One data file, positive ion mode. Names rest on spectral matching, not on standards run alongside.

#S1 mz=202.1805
strong (>30%): 102.0916 [C5H12NO+] 202.1805 [C11H24NO2+ (precursor)]
medium (5-30%): 85.0651 [C5H9O+] 130.0614
weak (<5%): 81.0701 [C6H9+] 84.0810 [C5H10N+ tetrahydropyridinium (piperidine type)] 100.0507 120.0577 123.1170 [C9H15+] 128.0458 145.0500 146.1180 [C7H16NO2+] 174.0511 184.0723
-> Neutral formula C11H23NO2 ([M+H]+); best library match 4-Hydroxy-1-(2-hydroxyethyl)-2,2,6,6-tetramethylpiperidine, SMILES CC1(C)CC(O)CC(C)(C)N1CCO. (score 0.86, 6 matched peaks). Retention time: 71 s.

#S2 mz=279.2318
strong (>30%): 81.0701 [C6H9+] 95.0857 [C7H11+] 109.1013 [C8H13+] 123.1168 [C9H15+] 219.0578 279.2323 [C18H31O2+ (precursor)]
medium (5-30%): 79.0544 93.0700 121.1015 135.1170 137.1326 [C10H17+] 149.0234
weak (<5%): 83.0859 107.0856 119.0856 147.1174 149.0961 151.1486 161.1332 173.1332 195.1391 223.1701 [C14H23O2+]
-> C18H30O2, [M+H]+: FA 18:3 or an isomer (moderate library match). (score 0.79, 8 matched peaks). Retention time: 221 s.

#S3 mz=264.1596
strong (>30%): 86.0967 [C5H12N+] 100.1123 [C6H14N+] 264.1597 [C15H22NO3+ (precursor)]
medium (5-30%): 91.0543 [C7H7+] 101.1199 119.0493 [C8H7O+] 135.0444 [C8H7O2+] 163.0391 [C9H7O3+] 220.1706 [C14H22NO+]
weak (<5%): 118.0415 187.0756 [C12H11O2+]
-> Best ion formula, uncertain: C15H22NO3+. Confidence 0.60. Retention time: 444 s.

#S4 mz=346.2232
strong (>30%): 102.0916 [C5H12NO+] 346.2227 [C17H32NO6+ (precursor)]
medium (5-30%): 81.0702 [C6H9+] 84.0810 [C5H10N+] 112.0996 123.1171 [C9H15+] 152.0566 [C4H10NO5+]
weak (<5%): 70.0657 82.9696 101.0234 145.0495 153.0411 161.0124 217.0278 278.7354 302.0219 315.7852
-> Ion C17H32NO6+, likely [M+H]+ of C17H31NO6; structure open. Confidence 0.94. Retention time: 448 s.
Candidates for C17H31NO6 [M+H]+, with the chance of each: CC1(C)CC(OC(=O)CCC(=O)OCCO)CC(C)(C)N1CCO (in silico) 0.16; CC1(C)CC(OCCOC(=O)CCC(=O)O)CC(C)(C)N1CCO (in silico) 0.05; something else 0.79

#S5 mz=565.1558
strong (>30%): 295.0596 [C17H11O5+] 307.0598 [C18H11O5+] 321.0767 [C19H13O5+] 325.0708 [C18H13O6+] 337.0706 [C19H13O6+] 349.0717 363.0893 379.0821 391.0822 397.0931 [C21H17O8+] 409.0928 427.1041 [C22H19O9+] 481.1135 [C25H21O10+] 511.1237 [C26H23O11+] 529.1346 [C26H25O12+]
medium (5-30%): 333.0757 335.0931 [C20H15O5+] 361.0721 457.1119 [C23H21O10+] 469.1151 [C24H21O10+] 493.1114 [C26H21O10+] 499.1252 [C25H23O11+]
-> Isoschaftoside, C26H28O14, [M+H]+, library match (level 2). SMILES O=c1cc(-c2ccc(O)cc2)oc2c(C3OC(CO)C(O)C(O)C3O)c(O)c(C3OCC(O)C(O)C3O)c(O)c12. Retention time: 496 s.

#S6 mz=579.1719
strong (>30%): 85.0286 [C4H5O2+] 283.0601 [C16H11O5+] 299.0548 [C16H11O6+] 313.0706 [C17H13O6+] 337.0710 [C19H13O6+] 397.0928 [C21H17O8+] 399.1082 [C21H19O8+] 415.1028 [C21H19O9+] 433.1150 [C21H21O10+]
medium (5-30%): 71.0495 [C4H7O+] 287.0551 [C15H11O6+] 295.0611 [C17H11O5+] 309.0753 [C18H13O5+] 323.0922 [C19H15O5+] 325.0706 [C18H13O6+] 343.0827 [C18H15O7+] 349.0728 355.0828 [C19H15O7+] 367.0823 [C20H15O7+] 379.0822 381.0993 [C21H17O7+] 417.1178 [C21H21O9+]
-> Ion C27H31O14+, likely [M+H]+ of C27H30O14; structure open. Confidence 0.96. Retention time: 506 s.

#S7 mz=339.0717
strong (>30%): 205.0499 [C11H9O4+] 249.0399 [C12H9O6+] 339.0724 [C15H15O9+ (precursor)]
medium (5-30%): 81.0701 [C6H9+] 145.0285 [C9H5O2+] 153.0185 [C7H5O4+] 177.0550 [C10H9O3+] 195.0290 [C9H7O5+] 219.0655 [C12H11O4+] 231.0659 [C13H11O4+] 233.0449 [C12H9O5+] 249.0762 [C13H13O5+] 293.0659 [C14H13O7+] 295.0818 [C14H15O7+] 321.0614 [C15H13O8+]
weak (<5%): 84.0810 123.1172 192.0422 202.1080 229.0492 [C13H9O4+] 247.0614 [C13H11O5+] 275.0555
-> Ion C15H15O9+, likely [M+H]+ of C15H14O9; structure open. Confidence 0.98. Retention time: 518 s.

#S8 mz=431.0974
strong (>30%): 299.0548 [C16H11O6+] 329.0656 [C17H13O7+] 395.0769 [C21H15O8+] 413.0878 [C21H17O9+]
medium (5-30%): 81.0701 [C6H9+] 123.1169 183.0293 [C8H7O5+] 202.1074 287.0556 [C15H11O6+] 297.0752 [C17H13O5+] 311.0548 [C17H11O6+] 313.0701 [C17H13O6+] 323.0553 [C18H11O6+] 325.0702 [C18H13O6+] 327.0504 [C17H11O7+] 339.0500 [C18H11O7+] 339.0874 [C19H15O6+] 341.0666 [C18H13O7+] 349.0702 [C20H13O6+] 353.0671 [C19H13O7+] 367.0819 [C20H15O7+] 369.0613 [C19H13O8+]
-> Ion formula C21H19O10+; adduct and structure open. Confidence 0.99. Retention time: 520 s.

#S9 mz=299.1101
strong (>30%): 213.0735 [C8H14NaO5+] 299.1101 [C12H20NaO7+ (precursor)]
medium (5-30%): 81.0701 [C6H9+] 183.0285 195.0629 [C8H12NaO4+]
weak (<5%): 93.0703 [C7H9+] 95.0494 [C6H7O+] 95.0858 [C7H11+] 111.0444 [C6H7O2+] 117.0706 [C9H9+] 123.0424 [C5H8NaO2+] 123.1172 [C9H15+] 133.1015 [C10H13+] 145.0493 [C6H9O4+] 157.1016 [C12H13+] 211.0943 [C9H16NaO4+] 247.1576 281.1368 282.3151 293.0220
-> Ion C12H20NaO7+, likely [M+Na]+ of C12H20O7; structure open. Confidence 0.97. Retention time: 539 s.

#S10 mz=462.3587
strong (>30%): 219.1751 [C15H23O+] 362.2701 [C22H36NO3+] 462.3589 [C28H48NO4+ (precursor)]
medium (5-30%): 102.0917 [C5H12NO+] 210.1129 [C11H16NO3+] 266.1750 [C15H24NO3+]
weak (<5%): 81.0702 [C6H9+] 84.0810 [C5H10N+] 85.0652 [C5H9O+] 87.0444 [C4H7O2+] 93.0703 95.0858 103.0393 123.1170 [C9H15+] 128.1071 163.1123 [C11H15O+] 184.1698 202.1065 203.1432 249.1496 253.9196 306.2064 [C18H28NO3+]
-> Ion C28H48NO4+, likely [M+H]+ of C28H47NO4; structure open. Confidence 0.96. Retention time: 569 s.
Candidates for C28H47NO4 [M+H]+, with the chance of each: CC(C)(C)c1cc(CCC(=O)OCCN2C(C)(C)CC(O)CC2(C)C)cc(C(C)(C)C)c1O (in silico) 0.18; CC(C)(C)c1cc(CCC(=O)OC2CC(C)(C)N(CCO)C(C)(C)C2)cc(C(C)(C)C)c1O 0.06; CCCCc1cc(CCC(=O)OCCN2C(C)(C)CC(O)CC2(C)C)cc(CCCC)c1O 0.05; something else 0.71

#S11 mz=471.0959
strong (>30%): 132.9586 [C3HO4S+] 174.9692 [C5H3O5S+] 351.0537 [C16H15O7S+]
medium (5-30%): 123.0418 144.9584 [C4HO4S+] 150.9692 [C3H3O5S+] 186.9693 263.0364 [C13H11O4S+] 309.0433 [C14H13O6S+] 333.0422 [C16H13O6S+] 363.0548 [C17H15O7S+] 369.0651 [C16H17O8S+] 375.0529 [C18H15O7S+]
weak (<5%): 90.9479 116.9638 [C3HO3S+] 135.0440 [C8H7O2+] 147.1171 [C11H15+] 162.9695 [C4H3O5S+] 173.0963 [C12H13O+] 191.1078 [C12H15O2+] 219.1021 [C13H15O3+] 307.0634 [C15H15O5S+]
-> Formula C20H22O11S ([M+H]+), rings plus double bonds: 10. No structure assigned. Retention time: 579 s.

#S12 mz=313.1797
strong (>30%): 159.0809 [C11H11O+] 313.1801 [C20H25O3+ (precursor)]
medium (5-30%): 131.0857 [C10H11+] 145.0651 [C10H9O+] 157.1016 [C12H13+] 185.0965 [C13H13O+] 211.1122 [C15H15O+] 252.1512 [C18H20O+•] 267.1749 [C19H23O+]
weak (<5%): 81.0702 91.0544 95.0858 [C7H11+] 107.0858 129.0699 149.0963 169.1012 183.1176 197.0966 [C14H13O+]
-> Ion formula C20H25O3+; adduct and structure open. Confidence 1.00. Retention time: 620 s.

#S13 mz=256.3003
strong (>30%): 256.3003 [C17H38N+ (precursor)]
medium (5-30%): 71.0860 [C5H11+] 85.1015 [C6H13+]
weak (<5%): 74.0534 74.0968 81.0704 86.0966 95.0858 97.1014 109.0649 119.0859 125.9085 151.8051 176.9390 196.1411 197.1294 233.1353
-> Ion formula C17H38N+; adduct and structure open. Confidence 1.00. Retention time: 648 s.

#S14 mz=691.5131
strong (>30%): 691.5137 [C39H72NaO8+ (precursor)]
medium (5-30%): 379.2466 435.2729 [C23H40NaO6+]
weak (<5%): 79.0548 [C6H7+] 81.0703 [C6H9+] 83.0495 [C5H7O+] 85.0289 [C4H5O2+] 93.0339 [C6H5O+] 93.0701 [C7H9+] 95.0495 [C6H7O+] 95.0856 [C7H11+] 107.0856 111.0444 [C6H7O2+] 160.0420 171.0271 [C5H8NaO5+] 313.2738 [C19H37O3+] 395.1706 [C18H28NaO8+] 396.2901 447.1187 492.1196 537.4462 598.9404
-> Ion C39H72NaO8+, likely [M+Na]+ of C39H72O8; structure open. Likely class: Fatty Acyls. Confidence 0.94. Retention time: 649 s.
Candidates for C39H72O8 [M+Na]+, with the chance of each: CCCCCC(O)C=CC1C(O)CC(O)C1CCCCCCC(=O)OCC(O)COC(=O)CCCCCCCCCCCCC(C)C 0.07; CCCCCCCCCCCCCCCC(=O)OCC(O)COC(=O)CCCCCCC1C(O)CC(O)C1C=CC(O)CCCCC 0.04; something else 0.89

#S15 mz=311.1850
strong (>30%): 209.1177 [C12H17O3+] 237.1125 [C13H17O4+]
medium (5-30%): 81.0702 [C6H9+] 83.0858 [C6H11+] 93.0703 [C7H9+] 95.0859 [C7H11+] 97.1014 [C7H13+] 107.0859 [C8H11+] 109.1013 [C8H13+] 111.0442 [C6H7O2+] 121.1014 [C9H13+] 123.0420 123.0807 [C8H11O+] 125.0600 [C7H9O2+] 149.0963 [C10H13O+] 153.0553 [C8H9O3+] 181.1229 [C11H17O2+] 191.1066 [C12H15O2+] 255.1228 [C13H19O5+] 293.1756 [C17H25O4+] 293.2116 311.1845 [C17H27O5+ (precursor)]
-> Best ion formula, uncertain: C17H27O5+. Confidence 0.89. Retention time: 661 s.

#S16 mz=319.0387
strong (>30%): 188.0168 [C10H6NOS+] 216.0120 [C11H6NO2S+] 273.0329 [C13H9N2O3S+]
medium (5-30%): 81.0701 172.0395 [C10H6NO2+] 184.0399 [C11H6NO2+] 185.0480 189.0248 218.0277 [C11H8NO2S+] 227.0454 [C12H7N2O3+] 234.0220 [C11H8NO3S+] 244.0071 262.0171 [C12H8NO4S+] 273.2214 301.2146 319.0387 [C14H11N2O5S+ (precursor)]
weak (<5%): 93.0703 109.1017 160.0219 [C9H6NS+] 190.0326 [C10H8NOS+] 230.0274 [C12H8NO2S+] 255.2106
-> Ion C14H11N2O5S+, likely [M+H]+ of C14H10N2O5S; structure open. Confidence 0.95. Retention time: 661 s.

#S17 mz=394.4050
strong (>30%): 118.1228 [C6H16NO+] 394.4047 [C26H52NO+ (precursor)]
medium (5-30%): 81.0701 [C6H9+] 83.0858 [C6H11+] 95.0857 [C7H11+] 97.1013 [C7H13+] 100.1122 [C6H14N+] 109.1012 [C8H13+] 111.1170 [C8H15+]
weak (<5%): 116.1072 123.1169 198.1280
-> Best ion formula, uncertain: C26H52NO+. Confidence 0.72. Retention time: 679 s.

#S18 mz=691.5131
strong (>30%): 691.5133 [C39H72NaO8+ (precursor)]
medium (5-30%): 379.2465 435.2728 [C23H40NaO6+]
weak (<5%): 71.0859 [C5H11+] 81.0701 [C6H9+] 83.0494 85.1014 [C6H13+] 95.0856 [C7H11+] 109.1014 313.2743 [C19H37O3+] 447.1132
-> Ion C39H72NaO8+, likely [M+Na]+ of C39H72O8; structure open. Confidence 0.98. Retention time: 687 s.
Candidates for C39H72O8 [M+Na]+, with the chance of each: CCCCCC(O)C=CC1C(O)CC(O)C1CCCCCCC(=O)OCC(O)COC(=O)CCCCCCCCCCCCC(C)C 0.07; CCCCCCCCCCCCCCCC(=O)OCC(O)COC(=O)CCCCCCC1C(O)CC(O)C1C=CC(O)CCCCC 0.04; something else 0.89

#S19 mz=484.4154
strong (>30%): 484.4157 [C32H54NO2+ (precursor)]
medium (5-30%): 122.0966 [C8H12N+] 134.0966 [C9H12N+] 168.1023 [C9H14NO2+] 180.1022 [C10H14NO2+]
weak (<5%): 79.0545 81.0701 [C6H9+] 91.0543 [C7H7+] 95.0857 [C7H11+] 105.0700 107.0853 108.0810 [C7H10N+] 109.1012 123.0420 133.1013 148.1124 [C10H14N+] 154.0863 [C8H12NO2+] 194.1180 [C11H16NO2+] 313.2747 329.2873
-> Formula C32H53NO2 ([M+H]+), rings plus double bonds: 7. No structure assigned. Retention time: 689 s.

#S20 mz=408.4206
strong (>30%): 100.1122 [C6H14N+] 132.1385 [C7H18NO+] 408.4207 [C27H54NO+ (precursor)]
medium (5-30%): 81.0702 [C6H9+] 83.0858 [C6H11+] 95.0856 [C7H11+] 97.1013 [C7H13+] 109.1014 [C8H13+] 111.1170 [C8H15+]
weak (<5%): 71.0859 123.1175 [C9H15+] 125.1325 130.1226
-> C27H54NO+ fits the precursor and fragments; [M+H]+ of C27H53NO. Structure not assigned. Retention time: 696 s.

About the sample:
Species named by the depositors: Solanum lycopersicum
Acquired on: Q Exactive
Method: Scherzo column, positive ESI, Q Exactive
Material: soil
Extract: methanol-water (1:1)
Dataset: Tomato Endophyte Positive Mode
Tags: Tomato, Endophyte
